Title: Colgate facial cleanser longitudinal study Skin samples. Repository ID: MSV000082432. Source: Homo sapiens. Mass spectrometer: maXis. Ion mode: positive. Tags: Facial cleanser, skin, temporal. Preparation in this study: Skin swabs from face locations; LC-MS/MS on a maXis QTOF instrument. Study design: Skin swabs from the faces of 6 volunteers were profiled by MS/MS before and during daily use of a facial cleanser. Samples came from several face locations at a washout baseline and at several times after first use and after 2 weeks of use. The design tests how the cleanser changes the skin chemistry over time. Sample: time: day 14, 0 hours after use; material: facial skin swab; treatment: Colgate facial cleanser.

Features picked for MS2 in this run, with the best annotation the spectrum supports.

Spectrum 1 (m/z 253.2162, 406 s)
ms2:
- [83.0869, 4]
- [95.0867, 10, "C7H11+"]
- [97.1006, 14, "C7H13+"]
- [109.1009, 8, "C8H13+"]
- [111.1155, 22, "C8H15+"]
- [113.0971, 5, "C7H13O+"]
- [121.1004, 5, "C9H13+"]
- [123.1157, 4]
- [125.1307, 7]
- [133.1013, 5, "C10H13+"]
- [139.1473, 8, "C10H19+"]
- [147.1186, 8]
- [151.1532, 8]
- [157.1223, 7, "C9H17O2+ (loss of C7H12)"]
- [161.1350, 10]
- [165.1322, 8]
- [169.1586, 4, "C11H21O+ (loss of C5H8O)"]
- [171.1356, 12]
- [183.1394, 8]
- [193.1579, 6, "C13H21O+ (loss of C3H8O)"]
- [193.1949, 12, "C14H25+ (loss of C2H4O2)"]
- [207.2111, 6, "C15H27+ (loss of CH2O2)"]
- [217.1956, 41, "C16H25+ (loss of 2 H2O)"]
- [218.2000, 12]
- [219.2058, 5]
- [235.2067, 100, "C16H27O+ (loss of H2O)"]
- [236.2115, 12]
- [253.2176, 34, "precursor"]
Result: The ion is C16H29O2+.

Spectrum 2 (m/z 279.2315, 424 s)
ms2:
- [83.0840, 6]
- [93.0667, 7]
- [95.0846, 8, "C7H11+"]
- [96.0879, 5]
- [97.0996, 6]
- [109.1016, 34, "C8H13+"]
- [111.1203, 8]
- [121.1014, 12, "C9H13+"]
- [123.1173, 9, "C9H15+"]
- [137.1318, 7, "C10H17+"]
- [143.1105, 8]
- [147.1194, 6]
- [149.0958, 4, "C10H13O+"]
- [149.1375, 4]
- [151.1168, 5]
- [167.1046, 9]
- [177.1629, 4, "C13H21+"]
- [179.1432, 7, "C12H19O+"]
- [181.1203, 8]
- [195.1389, 8, "C12H19O2+ (loss of C6H12)"]
- [209.1527, 19, "C13H21O2+ (loss of C5H10)"]
- [223.1662, 6]
- [243.2114, 23, "C18H27+ (loss of 2 H2O)"]
- [244.2132, 7]
- [261.2229, 30, "C18H29O+ (loss of H2O)"]
- [262.2252, 5]
- [277.2097, 5]
- [279.2307, 100, "precursor"]
Result: The ion is C18H31O2+.

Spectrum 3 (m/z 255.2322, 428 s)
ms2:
- [95.0830, 4]
- [97.0642, 5, "C6H9O+"]
- [107.0841, 4]
- [111.0798, 7, "C7H11O+"]
- [115.0728, 8]
- [121.1016, 9, "C9H13+"]
- [129.0920, 4, "C7H13O2+"]
- [135.1163, 14, "C10H15+"]
- [139.1107, 8, "C9H15O+"]
- [143.1084, 13]
- [149.1285, 6]
- [153.1279, 5, "C10H17O+"]
- [157.1248, 16]
- [163.1444, 6]
- [164.1525, 6]
- [167.1421, 22, "C11H19O+ (loss of C5H12O)"]
- [171.1373, 16, "C10H19O2+ (loss of C6H12)"]
- [171.1764, 6]
- [172.1409, 5]
- [177.1619, 9]
- [181.1623, 6]
- [185.1517, 10]
- [199.1637, 4]
- [219.2109, 36, "C16H27+ (loss of 2 H2O)"]
- [220.2121, 7]
- [237.2220, 100, "C16H29O+ (loss of H2O)"]
- [238.2255, 20]
- [255.2329, 56, "precursor"]
Result: The ion is C16H31O2+.

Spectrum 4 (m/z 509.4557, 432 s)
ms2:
- [95.0856, 5, "C7H11+"]
- [97.0994, 6]
- [111.0782, 3]
- [113.1321, 3]
- [115.0739, 5, "C6H11O2+"]
- [121.1009, 5, "C9H13+"]
- [123.1179, 3]
- [135.1162, 4, "C10H15+"]
- [139.1105, 5, "C9H15O+"]
- [149.1299, 4]
- [163.1466, 4, "C12H19+"]
- [167.1411, 3]
- [171.1381, 6, "C10H19O2+"]
- [177.1658, 3]
- [181.1586, 6, "C12H21O+"]
- [185.1542, 8, "C11H21O2+"]
- [195.1754, 5, "C13H23O+"]
- [199.1672, 3]
- [213.1836, 3]
- [219.2104, 23, "C16H27+"]
- [237.2212, 87, "C16H29O+"]
- [238.2237, 18]
- [239.2282, 4]
- [255.2316, 100, "C16H31O2+"]
- [256.2330, 20]
- [427.3438, 5]
- [473.4379, 5, "C32H57O2+ (loss of 2 H2O)"]
- [507.3318, 10]
Result: The ion is C32H61O4+.

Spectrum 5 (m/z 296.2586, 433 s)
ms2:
- [95.0840, 11]
- [97.0649, 8, "C6H9O+"]
- [97.1002, 7, "C7H13+"]
- [109.1027, 8]
- [111.0771, 8]
- [111.1177, 6, "C8H15+"]
- [115.0739, 6, "C6H11O2+"]
- [129.0943, 5]
- [135.1199, 6]
- [139.1129, 7, "C9H15O+"]
- [149.1318, 8, "C11H17+"]
- [153.1258, 11, "C10H17O+"]
- [157.1233, 9, "C9H17O2+"]
- [163.1510, 9]
- [171.1395, 16]
- [177.1632, 14, "C13H21+"]
- [181.1624, 20]
- [185.1534, 9, "C11H21O2+"]
- [199.1743, 15]
- [219.2118, 39, "C16H27+ (loss of C2H7NO2)"]
- [220.2113, 14]
- [237.2216, 83, "C16H29O+ (loss of C2H5NO)"]
- [238.2249, 22]
- [245.2251, 7]
- [249.2198, 6, "C17H29O+ (loss of CH5NO)"]
- [255.2324, 100, "C16H31O2+ (loss of C2H3N)"]
- [256.2378, 14]
- [263.2329, 8]
Result: The ion is C18H34NO2+. This ion alone may not settle the call.

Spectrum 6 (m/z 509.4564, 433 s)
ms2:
- [85.1006, 2]
- [101.0589, 3]
- [109.1035, 2]
- [113.0985, 2]
- [121.1033, 3]
- [125.0978, 3]
- [139.1147, 2]
- [143.1043, 4]
- [149.1359, 2]
- [153.1260, 4]
- [157.1224, 3]
- [163.1491, 2]
- [167.1432, 3]
- [171.1380, 5, "C10H19O2+"]
- [181.1593, 4, "C12H21O+"]
- [185.1536, 4]
- [199.1649, 3]
- [200.1785, 2]
- [219.2115, 11, "C16H27+"]
- [220.2166, 3]
- [237.2207, 62, "C16H29O+"]
- [238.2228, 10]
- [255.2316, 100, "C16H31O2+"]
- [256.2364, 16]
- [257.2363, 2]
- [427.3400, 5]
- [428.3441, 3]
- [507.3239, 6]
Result: The ion is C32H61O4+.

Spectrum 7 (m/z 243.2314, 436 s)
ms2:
- [81.0702, 1, "C6H9+"]
- [85.1013, 2, "C6H13+"]
- [87.0444, 2, "C4H7O2+"]
- [87.0755, 1]
- [89.0587, 2]
- [95.0850, 3, "C7H11+"]
- [96.0883, 1]
- [97.0679, 2]
- [99.1180, 2, "C7H15+"]
- [101.0605, 2, "C5H9O2+"]
- [102.0640, 1]
- [103.0693, 1]
- [104.0771, 2]
- [109.0998, 3, "C8H13+"]
- [111.1144, 2]
- [117.0897, 2, "C6H13O2+"]
- [125.0930, 2]
- [137.1334, 1]
- [139.1472, 2, "C10H19+"]
- [171.1385, 2, "C10H19O2+ (loss of C5H12)"]
- [177.1542, 3]
- [185.1585, 1]
- [187.1399, 1]
- [187.1785, 2]
- [190.9987, 1]
- [201.1914, 1]
- [225.2224, 2, "C15H29O+ (loss of H2O)"]
- [243.2309, 100, "precursor"]
Result: The ion is C15H31O2+. Likely class: Fatty Acyls.
Ranked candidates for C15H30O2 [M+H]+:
  Methyl tetradecanoate, CCCCCCCCCCCCCC(=O)OC: 0.24
  none of these: 0.76

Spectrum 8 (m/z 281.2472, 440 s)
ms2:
- [91.0537, 9, "C7H7+"]
- [95.0884, 33]
- [97.1004, 24, "C7H13+"]
- [109.1017, 12, "C8H13+"]
- [111.1159, 31, "C8H15+"]
- [113.1340, 8]
- [125.1306, 17]
- [147.1213, 17]
- [153.1595, 9]
- [163.1501, 10]
- [165.1631, 16, "C12H21+"]
- [169.1262, 9]
- [175.1516, 13]
- [177.1638, 8, "C13H21+"]
- [179.1452, 18]
- [181.1526, 8]
- [183.1383, 8, "C11H19O2+ (loss of C7H14)"]
- [185.1536, 12, "C11H21O2+ (loss of C7H12)"]
- [193.1554, 11]
- [197.1551, 11]
- [207.1773, 14]
- [225.1864, 14, "C14H25O2+ (loss of C4H8)"]
- [245.2261, 69, "C18H29+ (loss of 2 H2O)"]
- [246.2351, 17]
- [263.2373, 100, "C18H31O+ (loss of H2O)"]
- [264.2428, 16]
- [265.2508, 9]
- [281.2466, 55, "precursor"]
Result: The ion is C18H33O2+. Likely class: Fatty Acyls. Possibly formed in the source.

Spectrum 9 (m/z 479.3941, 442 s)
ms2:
- [83.0898, 3]
- [85.0999, 3, "C6H13+"]
- [89.0592, 24]
- [97.1013, 4, "C7H13+"]
- [99.1173, 6, "C7H15+"]
- [111.1172, 4, "C8H15+"]
- [117.0904, 4, "C6H13O2+"]
- [128.0603, 3]
- [133.0850, 61]
- [141.1656, 5]
- [175.0997, 4]
- [177.1135, 41]
- [178.1193, 5]
- [197.2263, 8, "C14H29+"]
- [221.1415, 4]
- [239.1433, 6]
- [241.2558, 12]
- [263.2408, 3]
- [269.2425, 3]
- [283.1738, 73, "C12H27O7+"]
- [284.1789, 7]
- [285.2828, 26]
- [286.2868, 5]
- [292.2210, 3]
- [329.3076, 10]
- [330.3068, 4]
- [435.3680, 3]
- [479.3959, 100, "precursor"]
Result: Likely formula C26H54O7 ([M+H]+, ion C26H55O7+). Likely class: Organooxygen compounds.
Ranked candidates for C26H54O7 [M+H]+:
  3,6,9,12,15,18-Hexaoxadotriacontan-1-ol, CCCCCCCCCCCCCCOCCOCCOCCOCCOCCOCCO: 0.47
  none of these: 0.53

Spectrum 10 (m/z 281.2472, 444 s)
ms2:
- [83.0853, 12, "C6H11+"]
- [95.0853, 24, "C7H11+"]
- [97.1008, 37, "C7H13+"]
- [111.1167, 15, "C8H15+"]
- [112.1198, 8]
- [119.0849, 8, "C9H11+"]
- [121.1019, 11, "C9H13+"]
- [125.1336, 19, "C9H17+"]
- [135.1182, 9]
- [139.1512, 21]
- [149.1393, 10]
- [155.1079, 10]
- [165.1301, 8]
- [169.1169, 8]
- [175.1448, 12]
- [179.1405, 7]
- [179.1774, 16]
- [180.1847, 7]
- [189.1611, 9]
- [193.1597, 16, "C13H21O+ (loss of C5H12O)"]
- [199.1764, 9]
- [207.1741, 7, "C14H23O+ (loss of C4H10O)"]
- [221.2220, 8]
- [245.2277, 57, "C18H29+ (loss of 2 H2O)"]
- [246.2274, 14]
- [263.2375, 100, "C18H31O+ (loss of H2O)"]
- [264.2404, 12]
- [281.2495, 34, "precursor"]
Result: The ion is C18H33O2+. Likely class: Fatty Acyls. Possibly formed in the source.

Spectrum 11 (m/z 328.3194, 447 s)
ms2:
- [121.1001, 5, "C9H13+"]
- [124.0884, 5]
- [145.0952, 2]
- [161.1330, 3, "C12H17+"]
- [165.1185, 3]
- [219.2129, 3]
- [233.2336, 2]
- [237.2250, 2]
- [245.2332, 3]
- [263.2416, 2]
- [264.2381, 3]
- [268.2595, 1]
- [281.2525, 2]
- [294.2475, 1]
- [310.2802, 3]
- [310.3099, 3, "C20H40NO+ (loss of H2O)"]
- [311.2145, 1]
- [311.2952, 17, "C20H39O2+ (loss of NH3)"]
- [312.3067, 1]
- [325.2098, 1]
- [326.2727, 5]
- [328.3210, 100, "precursor"]
Result: The ion is C20H42NO2+.

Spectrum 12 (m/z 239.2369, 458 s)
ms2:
- [81.0694, 21, "C6H9+"]
- [82.0716, 6]
- [83.0855, 40, "C6H11+"]
- [85.0633, 4, "C5H9O+"]
- [85.1002, 48, "C6H13+"]
- [86.1063, 3]
- [91.0541, 3]
- [93.0671, 2]
- [95.0847, 100, "C7H11+"]
- [96.0839, 3]
- [97.1013, 31, "C7H13+"]
- [99.1135, 8]
- [100.1221, 4]
- [109.1002, 67, "C8H13+"]
- [111.1143, 6]
- [112.1190, 2]
- [113.1307, 5]
- [123.1170, 20, "C9H15+"]
- [125.1325, 11, "C9H17+"]
- [127.1508, 4]
- [137.1310, 21, "C10H17+"]
- [143.1494, 3]
- [151.1486, 3]
- [165.1670, 4]
- [189.1637, 3]
- [209.1868, 6]
- [221.2220, 9]
- [239.2363, 43, "precursor"]
Result: The ion is C16H31O+. Likely class: Fatty Acyls.

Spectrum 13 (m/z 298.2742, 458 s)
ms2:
- [83.0856, 2]
- [85.1015, 1]
- [89.0595, 2]
- [93.0702, 1]
- [95.0858, 3]
- [97.1011, 2]
- [101.0603, 1]
- [103.0762, 2]
- [109.1007, 3]
- [111.1160, 1]
- [117.0923, 2]
- [123.1150, 1]
- [137.1342, 2]
- [149.1340, 1]
- [151.1495, 1]
- [165.1673, 1]
- [173.1536, 1]
- [187.1674, 2]
- [239.2367, 41, "C16H31O+ (loss of C2H5NO)"]
- [240.2393, 8]
- [257.2472, 100, "C16H33O2+ (loss of C2H3N)"]
- [258.2484, 18]
- [275.2589, 14]
- [276.2560, 3]
Result: The ion is C18H36NO2+.

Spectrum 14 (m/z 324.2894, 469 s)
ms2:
- [95.0851, 13, "C7H11+"]
- [107.0846, 21, "C8H11+"]
- [109.1011, 20, "C8H13+"]
- [111.1120, 19]
- [113.1312, 10, "C8H17+"]
- [121.1096, 11]
- [125.0960, 12, "C8H13O+"]
- [135.1171, 10, "C10H15+"]
- [143.1180, 8]
- [149.1260, 10]
- [163.1548, 11]
- [167.1443, 25]
- [177.1676, 18]
- [181.1476, 10]
- [191.1755, 18]
- [213.1818, 14]
- [221.0970, 9]
- [222.9223, 8]
- [227.2074, 13]
- [233.2211, 7]
- [242.2164, 8]
- [247.2406, 35, "C18H31+ (loss of C2H7NO2)"]
- [248.2470, 26]
- [265.2525, 99, "C18H33O+ (loss of C2H5NO)"]
- [266.2580, 14]
- [283.2615, 100, "C18H35O2+ (loss of C2H3N)"]
- [284.2623, 17]
- [322.2783, 11]
Result: The ion is C20H38NO2+.

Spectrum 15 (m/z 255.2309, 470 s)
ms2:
- [95.0867, 9, "C7H11+"]
- [97.0998, 7, "C7H13+"]
- [101.0660, 2]
- [109.0950, 4]
- [111.0806, 3, "C7H11O+"]
- [111.1155, 5, "C8H15+"]
- [112.1190, 2]
- [121.1035, 4]
- [123.1152, 6]
- [125.0945, 3]
- [125.1337, 6]
- [135.1169, 4, "C10H15+"]
- [139.1099, 2]
- [143.1070, 3, "C8H15O2+"]
- [149.1281, 5]
- [157.1221, 4, "C9H17O2+ (loss of C7H14)"]
- [185.1485, 2]
- [191.1789, 32, "C14H23+ (loss of C2H8O2)"]
- [192.1830, 3]
- [205.1950, 12, "C15H25+ (loss of CH6O2)"]
- [209.1897, 37, "C14H25O+ (loss of C2H6O)"]
- [210.1937, 11]
- [223.2032, 17]
- [224.2063, 2]
- [227.2071, 2]
- [228.2012, 2]
- [237.2169, 2]
- [255.2304, 100, "precursor"]
Result: The ion is C16H31O2+. Likely class: Fatty Acyls.

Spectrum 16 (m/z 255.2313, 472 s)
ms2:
- [95.0863, 11, "C7H11+"]
- [96.0866, 2]
- [97.0633, 2, "C6H9O+"]
- [99.1178, 2, "C7H15+"]
- [101.0965, 2, "C6H13O+"]
- [109.0997, 5, "C8H13+"]
- [113.0941, 2]
- [115.0794, 2]
- [123.1151, 4]
- [124.1186, 2]
- [125.1349, 2]
- [136.1193, 2]
- [139.1103, 2, "C9H15O+"]
- [149.1307, 2]
- [157.1191, 2]
- [163.1469, 3]
- [185.1544, 2, "C11H21O2+ (loss of C5H10)"]
- [191.1797, 18, "C14H23+ (loss of C2H8O2)"]
- [192.1870, 3]
- [199.1624, 2]
- [205.1956, 14, "C15H25+ (loss of CH6O2)"]
- [209.1900, 26, "C14H25O+ (loss of C2H6O)"]
- [210.1930, 8]
- [223.2064, 15, "C15H27O+ (loss of CH4O)"]
- [224.2149, 4]
- [235.2438, 2]
- [236.2445, 2]
- [255.2312, 100, "precursor"]
Result: The ion is C16H31O2+. Likely class: Fatty Acyls.

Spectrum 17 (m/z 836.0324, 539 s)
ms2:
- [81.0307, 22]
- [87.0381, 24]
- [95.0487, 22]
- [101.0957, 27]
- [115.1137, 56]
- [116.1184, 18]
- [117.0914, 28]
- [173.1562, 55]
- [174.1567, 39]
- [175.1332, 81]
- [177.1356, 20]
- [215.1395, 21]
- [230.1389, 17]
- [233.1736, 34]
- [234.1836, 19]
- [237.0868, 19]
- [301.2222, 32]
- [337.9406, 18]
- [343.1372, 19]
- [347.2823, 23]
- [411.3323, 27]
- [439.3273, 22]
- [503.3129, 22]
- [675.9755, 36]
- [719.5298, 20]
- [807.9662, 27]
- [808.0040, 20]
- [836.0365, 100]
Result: Not annotated.

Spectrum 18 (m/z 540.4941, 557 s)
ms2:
- [86.0575, 5]
- [113.1070, 4]
- [175.1147, 8]
- [175.1319, 6, "C9H19O3+"]
- [226.2126, 10]
- [233.1774, 5]
- [238.2521, 23, "C16H32N+"]
- [250.2520, 100, "C17H32N+"]
- [251.2603, 8]
- [264.2669, 13, "C18H34N+"]
- [265.2570, 5]
- [267.2798, 4]
- [268.2591, 20]
- [269.2654, 8]
- [273.2518, 6]
- [281.2947, 4]
- [296.0798, 4]
- [318.3028, 4]
- [324.1355, 4]
- [415.2103, 6]
- [492.4831, 6]
- [504.4704, 8]
- [504.5198, 5]
- [522.4835, 48, "C33H64NO3+ (loss of H2O)"]
- [523.4950, 27]
- [524.4971, 6]
- [537.5324, 5]
- [538.5352, 5]
Result: The ion is C33H66NO4+.

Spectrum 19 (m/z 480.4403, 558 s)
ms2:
- [97.1087, 1]
- [101.1019, 1]
- [216.1943, 1]
- [226.2159, 100, "C14H28NO+"]
- [227.2171, 21]
- [244.2257, 48, "C14H30NO2+"]
- [245.2307, 7]
- [246.2350, 1]
- [254.2452, 7]
- [255.2475, 2]
- [272.2631, 2]
- [480.4447, 7, "precursor"]
Result: The ion is C30H58NO3+.

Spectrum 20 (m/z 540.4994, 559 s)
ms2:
- [87.0484, 13]
- [101.0598, 8, "C5H9O2+"]
- [139.1508, 9]
- [184.2121, 9]
- [194.1946, 7]
- [211.2094, 9]
- [238.2545, 8, "C16H32N+"]
- [248.2292, 8]
- [250.2517, 100, "C17H32N+"]
- [251.2622, 30]
- [252.2592, 10]
- [255.2032, 10]
- [263.1591, 6]
- [264.2656, 7]
- [268.2584, 24]
- [354.2700, 7]
- [425.3307, 8]
- [439.4291, 7, "C32H55+"]
- [441.2613, 6]
- [465.3788, 7]
- [492.4781, 8, "C32H62NO2+ (loss of CH4O2)"]
- [504.4784, 8, "C33H62NO2+ (loss of 2 H2O)"]
- [505.4744, 6]
- [522.4877, 58, "C33H64NO3+ (loss of H2O)"]
- [523.4926, 31]
- [524.5094, 8]
- [525.4149, 7]
- [537.5817, 7]
Result: The ion is C33H66NO4+.

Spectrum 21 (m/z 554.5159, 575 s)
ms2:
- [121.1032, 4]
- [142.9402, 4]
- [219.2094, 4]
- [237.1447, 3]
- [237.2417, 4]
- [251.2498, 3]
- [252.2688, 19, "C17H34N+"]
- [253.2675, 3]
- [255.2289, 4]
- [264.2679, 100, "C18H34N+"]
- [265.2756, 16]
- [272.2575, 7, "C16H34NO2+"]
- [282.2761, 13]
- [283.2643, 7, "C18H35O2+"]
- [301.3011, 4]
- [312.2642, 4]
- [398.3827, 4]
- [471.0786, 4]
- [501.4726, 3]
- [506.4734, 3]
- [518.4902, 18, "C34H64NO2+ (loss of 2 H2O)"]
- [519.4469, 6]
- [519.4975, 5]
- [520.4940, 3]
- [536.5015, 70, "C34H66NO3+ (loss of H2O)"]
- [537.5012, 33]
- [538.5072, 9]
- [552.3401, 4]
Result: Likely formula C34H67NO4 ([M+H]+, ion C34H68NO4+). Likely class: Organooxygen compounds.
